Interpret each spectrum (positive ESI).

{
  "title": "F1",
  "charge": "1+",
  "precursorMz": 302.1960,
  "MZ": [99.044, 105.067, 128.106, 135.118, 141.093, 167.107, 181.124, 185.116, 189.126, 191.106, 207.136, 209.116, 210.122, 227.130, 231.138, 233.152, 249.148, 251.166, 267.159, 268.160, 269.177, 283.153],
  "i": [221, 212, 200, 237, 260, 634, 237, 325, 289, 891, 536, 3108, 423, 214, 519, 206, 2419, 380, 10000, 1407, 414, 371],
  "ion": ["", "", "", "", "", "C10H15O2+ (loss of C5H13NO3)", "", "", "", "C12H15O2+ (loss of C3H13NO3)", "C13H19O2+ (loss of C2H9NO3)", "C12H17O3+ (loss of C3H11NO2)", "", "", "C15H19O2+ (loss of H9NO3)", "", "C15H21O3+ (loss of 2 H2O + NH3)", "", "C15H23O4+ (loss of H2O + NH3)", "", "", ""]
}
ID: Likely formula C15H24O5 ([M+NH4]+, ion C15H28NO5+). It comes off at 3.2 min.

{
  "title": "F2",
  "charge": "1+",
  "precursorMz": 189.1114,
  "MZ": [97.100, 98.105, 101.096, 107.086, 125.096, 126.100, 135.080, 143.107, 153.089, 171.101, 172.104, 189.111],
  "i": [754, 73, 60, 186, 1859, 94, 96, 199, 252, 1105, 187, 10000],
  "ion": ["C7H13+ (loss of C2H4O4)", "", "", "C8H11+ (loss of CH6O4)", "C8H13O+ (loss of CH2O2 + H2O)", "", "C9H11O+ (loss of 3 H2O)", "C8H15O2+ (loss of CH2O2)", "C9H13O2+ (loss of 2 H2O)", "C9H15O3+ (loss of H2O)", "", "C9H17O4+ precursor"]
}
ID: C9H16O4, seen as [M+H]+. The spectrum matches Azelaic acid, O=C(O)CCCCCCCC(=O)O (MSI level 2). Lipid shorthand: FA 9:1;O2. Class: Lipids and lipid-like molecules > Fatty Acyls. It comes off at 3.2 min.

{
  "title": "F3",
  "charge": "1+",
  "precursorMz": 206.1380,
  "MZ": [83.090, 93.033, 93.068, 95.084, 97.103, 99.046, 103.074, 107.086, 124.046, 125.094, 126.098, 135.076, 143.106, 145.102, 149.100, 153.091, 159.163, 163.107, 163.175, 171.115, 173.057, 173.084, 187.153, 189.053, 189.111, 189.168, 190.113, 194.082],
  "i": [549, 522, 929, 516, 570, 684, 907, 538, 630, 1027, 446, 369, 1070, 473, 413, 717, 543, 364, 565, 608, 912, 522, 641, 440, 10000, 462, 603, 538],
  "ion": ["", "C6H5O+ (loss of C3H15NO3)", "C7H9+ (loss of C2H11NO4)", "", "", "", "C5H11O2+ (loss of C4H9NO2)", "C8H11+ (loss of CH9NO4)", "", "", "", "", "C8H15O2+ (loss of CH5NO2)", "", "", "C9H13O2+ (loss of 2 H2O + NH3)", "", "", "", "", "", "", "", "", "C9H17O4+ (loss of NH3)", "", "", ""]
}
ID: Composition C9H20NO4+; not identified further. It comes off at 3.2 min.

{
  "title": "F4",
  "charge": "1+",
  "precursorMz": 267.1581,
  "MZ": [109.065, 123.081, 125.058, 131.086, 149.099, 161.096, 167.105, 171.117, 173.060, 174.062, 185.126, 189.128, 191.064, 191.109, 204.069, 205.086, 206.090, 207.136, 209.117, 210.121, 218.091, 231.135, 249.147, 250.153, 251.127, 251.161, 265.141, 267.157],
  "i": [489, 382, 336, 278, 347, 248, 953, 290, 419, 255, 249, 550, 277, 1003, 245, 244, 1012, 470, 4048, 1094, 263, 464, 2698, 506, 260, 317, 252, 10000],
  "ion": ["C7H9O+ (loss of C8H14O3)", "C8H11O+ (loss of C7H12O3)", "C7H9O2+ (loss of C8H14O2)", "C10H11+ (loss of C5H12O4)", "", "C11H13O+ (loss of C4H10O3)", "C10H15O2+ (loss of C5H8O2)", "C13H15+ (loss of C2H8O4)", "", "", "", "C13H17O+ (loss of C2H6O3)", "", "", "", "C12H13O3+ (loss of C3H10O)", "", "C13H19O2+ (loss of C2H4O2)", "C12H17O3+ (loss of C3H6O)", "", "", "", "C15H21O3+ (loss of H2O)", "", "C14H19O4+ (loss of CH4)", "", "", "C15H23O4+ precursor"]
}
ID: Likely formula C15H22O4 ([M+H]+, ion C15H23O4+). It comes off at 3.2 min.
Chance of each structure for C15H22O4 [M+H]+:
  CC1=COC2OC3(C)CCC4C(C)CCC1C24OO3, p=0.44
  Deoxyartemisinin, CC1CCC2C(C)C(=O)OC3OC4(C)CCC1C32O4, p=0.06
  CC(=O)C=CC12OC1(C)C(OC(C)=O)CCC2(C)C, p=0.04
  none of these, p=0.46

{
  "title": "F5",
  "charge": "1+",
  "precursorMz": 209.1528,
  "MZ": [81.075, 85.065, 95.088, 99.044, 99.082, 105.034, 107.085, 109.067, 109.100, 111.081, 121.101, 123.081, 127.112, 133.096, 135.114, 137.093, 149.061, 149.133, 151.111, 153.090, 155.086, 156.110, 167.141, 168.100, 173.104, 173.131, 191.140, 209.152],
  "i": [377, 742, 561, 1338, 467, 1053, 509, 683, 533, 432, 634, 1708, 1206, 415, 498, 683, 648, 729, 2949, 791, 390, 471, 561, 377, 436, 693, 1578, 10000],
  "ion": ["", "C5H9O+ (loss of C8H12O)", "", "C5H7O2+ (loss of C8H14)", "", "C7H5O+ (loss of C6H16O)", "C8H11+ (loss of C5H10O2)", "", "C8H13+ (loss of C5H8O2)", "C7H11O+ (loss of C6H10O)", "C9H13+ (loss of C4H8O2)", "C8H11O+ (loss of C5H10O)", "C8H15O+ (loss of C5H6O)", "", "", "", "", "", "C10H15O+ (loss of C3H6O)", "C9H13O2+ (loss of C4H8)", "", "", "", "", "", "C13H17+ (loss of 2 H2O)", "", "C13H21O2+ precursor"]
}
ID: Composition C13H21O2+; not identified further. It comes off at 3.0 min.
Chance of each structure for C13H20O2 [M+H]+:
  CC(=O)C=CC12OC1(C)CCCC2(C)C, p=0.33
  Nectriatone C, CC(=O)C=CC1(C)C(C)CCC(=O)C1C, p=0.06
  4,5-Dihydro-8,9-dehydrotheaspirone, CC1=CCC2(O1)C(C)CC(=O)CC2(C)C, p=0.04
  none of these, p=0.57

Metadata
Source given for the study: Homo sapiens
Mass spectrometer: maXis
Preparation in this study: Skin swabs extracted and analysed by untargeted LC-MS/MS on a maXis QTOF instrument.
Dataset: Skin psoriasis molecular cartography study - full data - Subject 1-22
